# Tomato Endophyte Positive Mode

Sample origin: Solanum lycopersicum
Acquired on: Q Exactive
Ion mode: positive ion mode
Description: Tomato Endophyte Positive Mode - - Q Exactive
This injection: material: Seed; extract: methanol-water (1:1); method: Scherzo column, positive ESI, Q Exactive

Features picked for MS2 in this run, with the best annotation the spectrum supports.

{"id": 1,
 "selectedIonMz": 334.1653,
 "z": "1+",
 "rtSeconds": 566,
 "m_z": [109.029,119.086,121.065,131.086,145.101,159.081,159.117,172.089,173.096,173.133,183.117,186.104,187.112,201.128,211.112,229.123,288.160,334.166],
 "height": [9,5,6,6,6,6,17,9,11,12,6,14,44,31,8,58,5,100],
 "label": ["C6H5O2+","C9H11+","C8H9O+","C10H11+","C11H13+","C11H11O+","C12H15+","C12H12O+•","C12H13O+","C13H17+","C14H15+","C13H14O+•","C13H15O+","C14H17O+","C15H15O+","C15H17O2+","C17H22NO3+","precursor"]}
Annotation: The ion is C18H24NO5+. Likely class: Prenol lipids.

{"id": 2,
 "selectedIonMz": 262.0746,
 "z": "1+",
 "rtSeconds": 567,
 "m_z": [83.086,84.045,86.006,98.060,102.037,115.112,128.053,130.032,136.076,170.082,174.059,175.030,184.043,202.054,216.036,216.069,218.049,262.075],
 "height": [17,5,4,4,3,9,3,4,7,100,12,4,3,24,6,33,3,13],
 "label": ["C6H11+","C4H6NO+","","","","C7H15O+","","","C8H10NO+","C8H12NO3+","C7H12NO2S+","","","C8H12NO3S+","","C9H14NO3S+","","precursor"]}
Annotation: The ion is C10H16NO5S+. Likely class: Carboxylic acids and derivatives.
Structure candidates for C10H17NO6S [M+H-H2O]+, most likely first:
  O=C(O)CCCC(NC(CCS)C(=O)O)C(=O)O 6%
  CSCCC(NC(CCC(=O)O)C(=O)O)C(=O)O 4%
  something else 90%

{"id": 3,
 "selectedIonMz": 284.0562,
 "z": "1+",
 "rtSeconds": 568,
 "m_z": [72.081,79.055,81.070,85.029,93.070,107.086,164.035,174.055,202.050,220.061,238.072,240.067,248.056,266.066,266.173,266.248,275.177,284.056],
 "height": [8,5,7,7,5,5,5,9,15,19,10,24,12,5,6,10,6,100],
 "label": ["C4H10N+","C6H7+","C6H9+","C4H5O2+","C7H9+","C8H11+","C8H6NO3+","","C6H13NNaO3S+","","","C9H15NNaO3S+","","","","","","precursor"]}
Annotation: The ion is C10H15NNaO5S+. Likely class: Carboxylic acids and derivatives. Another ion of the same compound would help confirm this.
